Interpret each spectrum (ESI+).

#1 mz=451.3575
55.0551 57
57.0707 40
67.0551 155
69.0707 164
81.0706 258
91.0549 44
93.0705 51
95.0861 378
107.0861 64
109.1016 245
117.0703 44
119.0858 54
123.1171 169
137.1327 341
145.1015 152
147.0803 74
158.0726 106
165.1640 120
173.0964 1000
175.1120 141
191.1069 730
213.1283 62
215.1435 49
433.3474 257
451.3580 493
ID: The ion is C31H47O2+. Energy setting: 27.5.
Annotated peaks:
451.3580 = C31H47O2+ precursor
433.3474 = C31H45O+ (loss of H2O)
215.1435 = C15H19O+
213.1283 = C15H17O+
191.1069 = C12H15O2+
175.1120 = C12H15O+
173.0964 = C12H13O+
165.1640 = C12H21+
158.0726 = C11H10O+•
147.0803 = C10H11O+
145.1015 = C11H13+
137.1327 = C10H17+
123.1171 = C9H15+
119.0858 = C9H11+
117.0703 = C9H9+
109.1016 = C8H13+
107.0861 = C8H11+
95.0861 = C7H11+
93.0705 = C7H9+
91.0549 = C7H7+
81.0706 = C6H9+
69.0707 = C5H9+
67.0551 = C5H7+
57.0707 = C4H9+
55.0551 = C4H7+

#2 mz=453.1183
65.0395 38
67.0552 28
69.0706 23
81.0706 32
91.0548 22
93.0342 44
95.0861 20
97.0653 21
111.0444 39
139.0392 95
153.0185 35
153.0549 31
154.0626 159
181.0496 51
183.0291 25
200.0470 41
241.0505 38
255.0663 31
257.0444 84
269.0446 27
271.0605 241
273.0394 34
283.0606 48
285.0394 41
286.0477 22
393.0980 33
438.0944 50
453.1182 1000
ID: Ion formula probably C24H21O9+. Energy setting: 27.5.
Annotated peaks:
453.1182 = C24H21O9+ precursor
438.0944 = C23H18O9+•
393.0980 = C22H17O7+ (loss of C2H4O2)
285.0394 = C15H9O6+
283.0606 = C16H11O5+
273.0394 = C14H9O6+
271.0605 = C15H11O5+
269.0446 = C15H9O5+
257.0444 = C14H9O5+
255.0663 = C15H11O4+
241.0505 = C14H9O4+
200.0470 = C12H8O3+•
183.0291 = C8H7O5+
181.0496 = C9H9O4+
154.0626 = C8H10O3+•
153.0549 = C8H9O3+
153.0185 = C7H5O4+
139.0392 = C7H7O3+
111.0444 = C6H7O2+
97.0653 = C6H9O+
95.0861 = C7H11+
93.0342 = C6H5O+
91.0548 = C7H7+
81.0706 = C6H9+
69.0706 = C5H9+
67.0552 = C5H7+
65.0395 = C5H5+

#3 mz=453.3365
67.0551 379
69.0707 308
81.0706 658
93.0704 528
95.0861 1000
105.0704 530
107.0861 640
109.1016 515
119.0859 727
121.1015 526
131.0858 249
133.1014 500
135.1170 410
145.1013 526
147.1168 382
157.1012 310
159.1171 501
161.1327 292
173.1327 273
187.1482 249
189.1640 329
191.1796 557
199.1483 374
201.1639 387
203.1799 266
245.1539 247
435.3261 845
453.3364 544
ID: The ion is C30H45O3+. Class: Prenol lipids. Energy setting: 27.5.
Annotated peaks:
453.3364 = C30H45O3+ precursor
435.3261 = C30H43O2+ (loss of H2O)
245.1539 = C16H21O2+
203.1799 = C15H23+
201.1639 = C15H21+
199.1483 = C15H19+
191.1796 = C14H23+
189.1640 = C14H21+
187.1482 = C14H19+
173.1327 = C13H17+
161.1327 = C12H17+
159.1171 = C12H15+
157.1012 = C12H13+
147.1168 = C11H15+
145.1013 = C11H13+
135.1170 = C10H15+
133.1014 = C10H13+
131.0858 = C10H11+
121.1015 = C9H13+
119.0859 = C9H11+
109.1016 = C8H13+
107.0861 = C8H11+
105.0704 = C8H9+
95.0861 = C7H11+
93.0704 = C7H9+
81.0706 = C6H9+
69.0707 = C5H9+
67.0551 = C5H7+

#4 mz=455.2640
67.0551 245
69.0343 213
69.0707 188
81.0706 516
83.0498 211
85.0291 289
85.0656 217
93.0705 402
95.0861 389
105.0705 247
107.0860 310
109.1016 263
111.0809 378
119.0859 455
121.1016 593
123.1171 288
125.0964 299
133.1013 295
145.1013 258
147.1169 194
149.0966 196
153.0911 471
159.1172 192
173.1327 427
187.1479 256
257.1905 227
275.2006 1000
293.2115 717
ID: The ion is C24H39O8+. Energy setting: 27.5.
Annotated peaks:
293.2115 = C18H29O3+
275.2006 = C18H27O2+
257.1905 = C18H25O+
187.1479 = C14H19+
173.1327 = C13H17+
159.1172 = C12H15+
153.0911 = C9H13O2+
149.0966 = C10H13O+
147.1169 = C11H15+
145.1013 = C11H13+
133.1013 = C10H13+
125.0964 = C8H13O+
123.1171 = C9H15+
121.1016 = C9H13+
119.0859 = C9H11+
111.0809 = C7H11O+
109.1016 = C8H13+
107.0860 = C8H11+
105.0705 = C8H9+
95.0861 = C7H11+
93.0705 = C7H9+
85.0656 = C5H9O+
85.0291 = C4H5O2+
83.0498 = C5H7O+
81.0706 = C6H9+
69.0707 = C5H9+
69.0343 = C4H5O+
67.0551 = C5H7+

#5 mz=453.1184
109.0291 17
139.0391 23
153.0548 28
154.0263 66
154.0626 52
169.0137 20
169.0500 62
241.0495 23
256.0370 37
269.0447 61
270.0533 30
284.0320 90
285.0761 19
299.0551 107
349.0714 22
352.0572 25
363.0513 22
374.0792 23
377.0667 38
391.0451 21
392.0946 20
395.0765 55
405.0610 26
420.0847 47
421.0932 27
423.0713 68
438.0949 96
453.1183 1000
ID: The ion is C24H21O9+. Energy setting: 27.5.
Annotated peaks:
453.1183 = C24H21O9+ precursor
438.0949 = C23H18O9+•
423.0713 = C22H15O9+ (loss of C2H6)
421.0932 = C23H17O8+ (loss of CH4O)
420.0847 = C23H16O8+•
405.0610 = C22H13O8+ (loss of C2H8O)
395.0765 = C21H15O8+ (loss of C3H6O)
391.0451 = C21H11O8+ (loss of C3H10O)
377.0667 = C21H13O7+ (loss of C3H8O2)
374.0792 = C22H14O6+•
363.0513 = C20H11O7+ (loss of C4H10O2)
352.0572 = C19H12O7+•
349.0714 = C20H13O6+
299.0551 = C16H11O6+
285.0761 = C16H13O5+
284.0320 = C15H8O6+•
270.0533 = C15H10O5+•
269.0447 = C15H9O5+
256.0370 = C14H8O5+•
241.0495 = C14H9O4+
169.0500 = C8H9O4+
169.0137 = C7H5O5+
154.0626 = C8H10O3+•
154.0263 = C7H6O4+•
153.0548 = C8H9O3+
139.0391 = C7H7O3+
109.0291 = C6H5O2+

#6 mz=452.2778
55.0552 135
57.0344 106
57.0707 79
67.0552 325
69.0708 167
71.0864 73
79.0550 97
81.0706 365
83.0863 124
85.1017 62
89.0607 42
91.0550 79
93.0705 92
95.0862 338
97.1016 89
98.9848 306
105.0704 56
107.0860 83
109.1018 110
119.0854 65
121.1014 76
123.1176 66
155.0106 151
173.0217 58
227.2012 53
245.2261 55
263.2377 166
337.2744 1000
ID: The ion is C21H43NO7P+. Class: Glycerophospholipids. Energy setting: 27.5.
Annotated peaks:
263.2377 = C18H31O+
245.2261 = C18H29+
227.2012 = C14H27O2+
173.0217 = C3H10O6P+
155.0106 = C3H8O5P+
123.1176 = C9H15+
121.1014 = C9H13+
119.0854 = C9H11+
109.1018 = C8H13+
107.0860 = C8H11+
105.0704 = C8H9+
98.9848 = H4O4P+
97.1016 = C7H13+
95.0862 = C7H11+
93.0705 = C7H9+
91.0550 = C7H7+
89.0607 = C4H9O2+
85.1017 = C6H13+
83.0863 = C6H11+
81.0706 = C6H9+
79.0550 = C6H7+
71.0864 = C5H11+
69.0708 = C5H9+
67.0552 = C5H7+
57.0707 = C4H9+
57.0344 = C3H5O+
55.0552 = C4H7+

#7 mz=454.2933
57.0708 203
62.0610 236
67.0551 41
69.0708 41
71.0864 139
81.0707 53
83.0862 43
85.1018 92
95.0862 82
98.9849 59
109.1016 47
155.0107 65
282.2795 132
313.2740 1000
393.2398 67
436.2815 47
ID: Lipid: LPE 16:0 (C21H44NO7P, [M+H]+). Energy setting: 27.5.
Annotated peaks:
436.2815 = C21H43NO6P+ (loss of H2O)
393.2398 = C19H38O6P+ (loss of C2H7NO)
313.2740 = C19H37O3+
282.2795 = C18H36NO+
155.0107 = C3H8O5P+
109.1016 = C8H13+
98.9849 = H4O4P+
95.0862 = C7H11+
85.1018 = C6H13+
83.0862 = C6H11+
81.0707 = C6H9+
71.0864 = C5H11+
69.0708 = C5H9+
67.0551 = C5H7+
62.0610 = C2H8NO+
57.0708 = C4H9+

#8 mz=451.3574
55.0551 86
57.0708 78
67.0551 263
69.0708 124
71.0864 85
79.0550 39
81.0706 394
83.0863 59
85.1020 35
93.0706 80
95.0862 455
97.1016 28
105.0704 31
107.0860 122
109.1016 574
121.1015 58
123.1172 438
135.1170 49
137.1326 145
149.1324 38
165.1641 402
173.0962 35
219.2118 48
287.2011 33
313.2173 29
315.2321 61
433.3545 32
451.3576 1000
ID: The ion is C31H47O2+. Energy setting: 27.5.
Annotated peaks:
451.3576 = C31H47O2+ precursor
315.2321 = C21H31O2+
313.2173 = C21H29O2+
287.2011 = C19H27O2+
219.2118 = C16H27+
173.0962 = C12H13O+
165.1641 = C12H21+
149.1324 = C11H17+
137.1326 = C10H17+
135.1170 = C10H15+
123.1172 = C9H15+
121.1015 = C9H13+
109.1016 = C8H13+
107.0860 = C8H11+
105.0704 = C8H9+
97.1016 = C7H13+
95.0862 = C7H11+
93.0706 = C7H9+
85.1020 = C6H13+
83.0863 = C6H11+
81.0706 = C6H9+
79.0550 = C6H7+
71.0864 = C5H11+
69.0708 = C5H9+
67.0551 = C5H7+
57.0708 = C4H9+
55.0551 = C4H7+
Candidates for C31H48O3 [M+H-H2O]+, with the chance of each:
C=C1C(=CC=C2CCCC3(C)C2CCC3C(C)C=CC=CCC(O)(CC)CC)CC(O)CC1O, p=10%
not listed, p=90%

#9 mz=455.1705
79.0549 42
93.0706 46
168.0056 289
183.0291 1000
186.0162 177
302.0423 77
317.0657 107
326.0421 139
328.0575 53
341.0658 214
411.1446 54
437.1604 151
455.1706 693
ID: The ion is C25H27O8+. Energy setting: 27.5.
Annotated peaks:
455.1706 = C25H27O8+ precursor
437.1604 = C25H25O7+ (loss of H2O)
411.1446 = C23H23O7+ (loss of C2H4O)
341.0658 = C18H13O7+
326.0421 = C17H10O7+•
317.0657 = C16H13O7+
186.0162 = C7H6O6+•
183.0291 = C8H7O5+
168.0056 = C7H4O5+•
93.0706 = C7H9+
79.0549 = C6H7+

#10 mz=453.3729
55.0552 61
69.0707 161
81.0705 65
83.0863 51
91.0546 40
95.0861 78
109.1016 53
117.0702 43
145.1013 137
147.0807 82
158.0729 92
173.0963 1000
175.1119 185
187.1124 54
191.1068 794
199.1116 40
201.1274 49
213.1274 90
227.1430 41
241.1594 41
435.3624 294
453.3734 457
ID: The ion is C31H49O2+. Energy setting: 27.5.
Annotated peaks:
453.3734 = C31H49O2+ precursor
435.3624 = C31H47O+ (loss of H2O)
241.1594 = C17H21O+
227.1430 = C16H19O+
213.1274 = C15H17O+
201.1274 = C14H17O+
199.1116 = C14H15O+
191.1068 = C12H15O2+
187.1124 = C13H15O+
175.1119 = C12H15O+
173.0963 = C12H13O+
147.0807 = C10H11O+
145.1013 = C11H13+
117.0702 = C9H9+
109.1016 = C8H13+
95.0861 = C7H11+
91.0546 = C7H7+
83.0863 = C6H11+
81.0705 = C6H9+
69.0707 = C5H9+
55.0552 = C4H7+

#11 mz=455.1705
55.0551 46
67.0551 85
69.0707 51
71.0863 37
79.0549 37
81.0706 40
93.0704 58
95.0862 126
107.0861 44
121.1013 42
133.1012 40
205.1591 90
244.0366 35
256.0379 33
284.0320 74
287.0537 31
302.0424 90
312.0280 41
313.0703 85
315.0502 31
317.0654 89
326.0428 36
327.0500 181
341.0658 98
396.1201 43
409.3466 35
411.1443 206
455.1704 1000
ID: Best formula C25H26O8 as [M+H]+; not identified further. Energy setting: 27.5.
Annotated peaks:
455.1704 = C25H27O8+ precursor
411.1443 = C23H23O7+ (loss of C2H4O)
396.1201 = C22H20O7+•
341.0658 = C18H13O7+
327.0500 = C17H11O7+
326.0428 = C17H10O7+•
317.0654 = C16H13O7+
315.0502 = C16H11O7+
313.0703 = C17H13O6+
302.0424 = C15H10O7+•
284.0320 = C15H8O6+•
256.0379 = C14H8O5+•
244.0366 = C13H8O5+•
205.1591 = C14H21O+
133.1012 = C10H13+
121.1013 = C9H13+
107.0861 = C8H11+
95.0862 = C7H11+
93.0704 = C7H9+
81.0706 = C6H9+
79.0549 = C6H7+
71.0863 = C5H11+
69.0707 = C5H9+
67.0551 = C5H7+
55.0551 = C4H7+

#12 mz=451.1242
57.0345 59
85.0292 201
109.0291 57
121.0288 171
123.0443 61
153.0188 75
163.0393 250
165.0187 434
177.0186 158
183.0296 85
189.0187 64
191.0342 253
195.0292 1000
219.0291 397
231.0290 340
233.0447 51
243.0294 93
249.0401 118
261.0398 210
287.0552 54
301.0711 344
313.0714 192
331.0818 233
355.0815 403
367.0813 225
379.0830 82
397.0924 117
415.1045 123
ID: Neutral formula C21H22O11 ([M+H]+); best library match 2-(3,4-dihydroxyphenyl)-5,7-dihydroxy-6-[3,4,5-trihydroxy-6-(hydroxymethyl)oxan-2-yl]-2,3-dihydrochromen-4-one, SMILES O=C1CC(c2ccc(O)c(O)c2)Oc2cc(O)c(C3OC(CO)C(O)C(O)C3O)c(O)c21. Stereochemistry is not determined. Compound class: Phenylpropanoids and polyketides > Flavonoids. Energy setting: 27.5.
Annotated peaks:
415.1045 = C21H19O9+ (loss of 2 H2O)
397.0924 = C21H17O8+ (loss of 3 H2O)
379.0830 = C21H15O7+ (loss of H8O4)
367.0813 = C20H15O7+ (loss of CH8O4)
355.0815 = C19H15O7+ (loss of C2H8O4)
331.0818 = C17H15O7+
313.0714 = C17H13O6+
301.0711 = C16H13O6+
261.0398 = C13H9O6+
249.0401 = C12H9O6+
243.0294 = C13H7O5+
233.0447 = C12H9O5+
231.0290 = C12H7O5+
219.0291 = C11H7O5+
195.0292 = C9H7O5+
191.0342 = C10H7O4+
183.0296 = C8H7O5+
177.0186 = C9H5O4+
165.0187 = C8H5O4+
163.0393 = C9H7O3+
153.0188 = C7H5O4+
123.0443 = C7H7O2+
121.0288 = C7H5O2+
109.0291 = C6H5O2+
85.0292 = C4H5O2+

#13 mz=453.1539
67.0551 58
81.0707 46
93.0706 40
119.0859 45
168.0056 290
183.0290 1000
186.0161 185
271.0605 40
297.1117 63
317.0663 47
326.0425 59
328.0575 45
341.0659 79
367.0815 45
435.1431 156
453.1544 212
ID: Ion formula probably C25H25O8+. Energy setting: 27.5.
Annotated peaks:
453.1544 = C25H25O8+ precursor
435.1431 = C25H23O7+ (loss of H2O)
367.0815 = C20H15O7+ (loss of C5H10O)
341.0659 = C18H13O7+
317.0663 = C16H13O7+
297.1117 = C18H17O4+
271.0605 = C15H11O5+
186.0161 = C7H6O6+•
183.0290 = C8H7O5+
168.0056 = C7H4O5+•
119.0859 = C9H11+
93.0706 = C7H9+
81.0707 = C6H9+
67.0551 = C5H7+

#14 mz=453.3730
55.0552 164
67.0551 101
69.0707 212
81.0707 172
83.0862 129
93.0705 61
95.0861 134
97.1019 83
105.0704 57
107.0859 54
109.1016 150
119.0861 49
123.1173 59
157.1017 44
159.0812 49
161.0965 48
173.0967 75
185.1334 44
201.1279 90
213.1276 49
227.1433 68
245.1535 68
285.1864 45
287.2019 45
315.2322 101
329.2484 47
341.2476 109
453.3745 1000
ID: The ion is C31H49O2+. Energy setting: 27.5.
Annotated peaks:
453.3745 = C31H49O2+ precursor
341.2476 = C23H33O2+
329.2484 = C22H33O2+
315.2322 = C21H31O2+
287.2019 = C19H27O2+
285.1864 = C19H25O2+
245.1535 = C16H21O2+
227.1433 = C16H19O+
213.1276 = C15H17O+
201.1279 = C14H17O+
185.1334 = C14H17+
173.0967 = C12H13O+
161.0965 = C11H13O+
159.0812 = C11H11O+
157.1017 = C12H13+
123.1173 = C9H15+
119.0861 = C9H11+
109.1016 = C8H13+
107.0859 = C8H11+
105.0704 = C8H9+
97.1019 = C7H13+
95.0861 = C7H11+
93.0705 = C7H9+
83.0862 = C6H11+
81.0707 = C6H9+
69.0707 = C5H9+
67.0551 = C5H7+
55.0552 = C4H7+

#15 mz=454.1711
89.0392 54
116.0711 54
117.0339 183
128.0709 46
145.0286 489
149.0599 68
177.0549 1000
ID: The ion is C21H28NO10+. Energy setting: 27.5.
Annotated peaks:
177.0549 = C10H9O3+
149.0599 = C9H9O2+
145.0286 = C9H5O2+
128.0709 = C6H10NO2+
117.0339 = C8H5O+
116.0711 = C5H10NO2+
89.0392 = C7H5+

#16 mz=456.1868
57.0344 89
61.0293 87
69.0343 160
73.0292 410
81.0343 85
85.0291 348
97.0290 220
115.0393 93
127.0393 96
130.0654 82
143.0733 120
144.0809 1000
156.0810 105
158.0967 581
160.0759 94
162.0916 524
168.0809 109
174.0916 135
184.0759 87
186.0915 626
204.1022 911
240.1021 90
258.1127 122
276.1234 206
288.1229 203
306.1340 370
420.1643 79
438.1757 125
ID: Likely formula C21H29NO10 ([M+H]+, ion C21H30NO10+). Energy setting: 27.5.
Annotated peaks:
438.1757 = C21H28NO9+ (loss of H2O)
306.1340 = C16H20NO5+
288.1229 = C16H18NO4+
276.1234 = C15H18NO4+
258.1127 = C15H16NO3+
240.1021 = C15H14NO2+
204.1022 = C12H14NO2+
186.0915 = C12H12NO+
184.0759 = C12H10NO+
174.0916 = C11H12NO+
168.0809 = C12H10N+
162.0916 = C10H12NO+
160.0759 = C10H10NO+
158.0967 = C11H12N+
156.0810 = C11H10N+
144.0809 = C10H10N+
143.0733 = C10H9N+•
130.0654 = C9H8N+
127.0393 = C6H7O3+
115.0393 = C5H7O3+
97.0290 = C5H5O2+
85.0291 = C4H5O2+
81.0343 = C5H5O+
73.0292 = C3H5O2+
69.0343 = C4H5O+
61.0293 = C2H5O2+
57.0344 = C3H5O+

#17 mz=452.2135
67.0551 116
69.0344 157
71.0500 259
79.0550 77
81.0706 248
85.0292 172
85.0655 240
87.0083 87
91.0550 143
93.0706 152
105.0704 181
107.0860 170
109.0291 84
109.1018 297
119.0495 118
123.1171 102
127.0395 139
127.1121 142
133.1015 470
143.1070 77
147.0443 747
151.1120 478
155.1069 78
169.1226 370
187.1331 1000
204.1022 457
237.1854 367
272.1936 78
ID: The ion is C19H34NO11+. Energy setting: 27.5.
Annotated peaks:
237.1854 = C15H25O2+
204.1022 = C12H14NO2+
187.1331 = C10H19O3+
169.1226 = C10H17O2+
155.1069 = C9H15O2+
151.1120 = C10H15O+
147.0443 = C9H7O2+
143.1070 = C8H15O2+
133.1015 = C10H13+
127.1121 = C8H15O+
127.0395 = C6H7O3+
123.1171 = C9H15+
119.0495 = C8H7O+
109.1018 = C8H13+
109.0291 = C6H5O2+
107.0860 = C8H11+
105.0704 = C8H9+
93.0706 = C7H9+
91.0550 = C7H7+
87.0083 = C3H3O3+
85.0655 = C5H9O+
85.0292 = C4H5O2+
81.0706 = C6H9+
79.0550 = C6H7+
71.0500 = C4H7O+
69.0344 = C4H5O+
67.0551 = C5H7+

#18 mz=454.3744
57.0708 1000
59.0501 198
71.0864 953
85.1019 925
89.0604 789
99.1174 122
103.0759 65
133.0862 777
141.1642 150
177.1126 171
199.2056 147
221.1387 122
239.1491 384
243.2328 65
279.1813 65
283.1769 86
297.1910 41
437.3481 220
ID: Likely formula C23H48O7 ([M+NH4]+, ion C23H52NO7+). Class: Organooxygen compounds. Energy setting: 27.5.
Annotated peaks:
437.3481 = C23H49O7+ (loss of NH3)
297.1910 = C13H29O7+
243.2328 = C15H31O2+
239.1491 = C10H23O6+
221.1387 = C10H21O5+
199.2056 = C13H27O+
177.1126 = C8H17O4+
141.1642 = C10H21+
133.0862 = C6H13O3+
103.0759 = C5H11O2+
99.1174 = C7H15+
89.0604 = C4H9O2+
85.1019 = C6H13+
71.0864 = C5H11+
59.0501 = C3H7O+
57.0708 = C4H9+
Candidates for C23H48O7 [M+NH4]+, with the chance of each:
CCCCCCCCCCOCC(C)OCCOCCOCCOCCOCCO (in silico), p=17%
not listed, p=83%

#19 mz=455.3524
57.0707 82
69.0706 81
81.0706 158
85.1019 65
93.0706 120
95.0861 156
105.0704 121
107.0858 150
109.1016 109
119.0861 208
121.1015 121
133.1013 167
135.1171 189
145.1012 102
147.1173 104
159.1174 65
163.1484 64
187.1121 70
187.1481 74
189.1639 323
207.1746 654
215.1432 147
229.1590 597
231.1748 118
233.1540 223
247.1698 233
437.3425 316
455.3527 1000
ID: The ion is C30H47O3+. Class: Prenol lipids. Energy setting: 27.5.
Annotated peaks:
455.3527 = C30H47O3+ precursor
437.3425 = C30H45O2+ (loss of H2O)
247.1698 = C16H23O2+
233.1540 = C15H21O2+
231.1748 = C16H23O+
229.1590 = C16H21O+
215.1432 = C15H19O+
207.1746 = C14H23O+
189.1639 = C14H21+
187.1481 = C14H19+
187.1121 = C13H15O+
163.1484 = C12H19+
159.1174 = C12H15+
147.1173 = C11H15+
145.1012 = C11H13+
135.1171 = C10H15+
133.1013 = C10H13+
121.1015 = C9H13+
119.0861 = C9H11+
109.1016 = C8H13+
107.0858 = C8H11+
105.0704 = C8H9+
95.0861 = C7H11+
93.0706 = C7H9+
85.1019 = C6H13+
81.0706 = C6H9+
69.0706 = C5H9+
57.0707 = C4H9+

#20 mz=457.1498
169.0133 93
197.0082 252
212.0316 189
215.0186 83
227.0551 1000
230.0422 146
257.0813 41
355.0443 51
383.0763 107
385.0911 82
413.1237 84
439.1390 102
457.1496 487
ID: The ion is C24H25O9+. Energy setting: 27.5.
Annotated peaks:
457.1496 = C24H25O9+ precursor
439.1390 = C24H23O8+ (loss of H2O)
413.1237 = C22H21O8+ (loss of C2H4O)
385.0911 = C20H17O8+ (loss of C4H8O)
383.0763 = C20H15O8+ (loss of C4H10O)
355.0443 = C18H11O8+
257.0813 = C15H13O4+
230.0422 = C9H10O7+•
227.0551 = C10H11O6+
215.0186 = C8H7O7+
212.0316 = C9H8O6+•
197.0082 = C8H5O6+
169.0133 = C7H5O5+

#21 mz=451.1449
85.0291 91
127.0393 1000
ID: The ion is C18H27O13+. Energy setting: 27.5.
Annotated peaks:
127.0393 = C6H7O3+
85.0291 = C4H5O2+

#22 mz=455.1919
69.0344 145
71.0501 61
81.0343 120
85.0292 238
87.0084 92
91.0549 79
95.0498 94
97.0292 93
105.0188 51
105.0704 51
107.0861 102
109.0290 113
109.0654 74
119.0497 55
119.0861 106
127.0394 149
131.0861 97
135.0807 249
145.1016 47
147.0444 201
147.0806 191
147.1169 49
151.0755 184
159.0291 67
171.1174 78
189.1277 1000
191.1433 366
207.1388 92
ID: The ion is C22H31O10+. Energy setting: 27.5.
Annotated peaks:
207.1388 = C13H19O2+
191.1433 = C13H19O+
189.1277 = C13H17O+
171.1174 = C13H15+
159.0291 = C6H7O5+
151.0755 = C9H11O2+
147.1169 = C11H15+
147.0806 = C10H11O+
147.0444 = C9H7O2+
145.1016 = C11H13+
135.0807 = C9H11O+
131.0861 = C10H11+
127.0394 = C6H7O3+
119.0861 = C9H11+
119.0497 = C8H7O+
109.0654 = C7H9O+
109.0290 = C6H5O2+
107.0861 = C8H11+
105.0704 = C8H9+
105.0188 = C3H5O4+
97.0292 = C5H5O2+
95.0498 = C6H7O+
91.0549 = C7H7+
87.0084 = C3H3O3+
85.0292 = C4H5O2+
81.0343 = C5H5O+
71.0501 = C4H7O+
69.0344 = C4H5O+
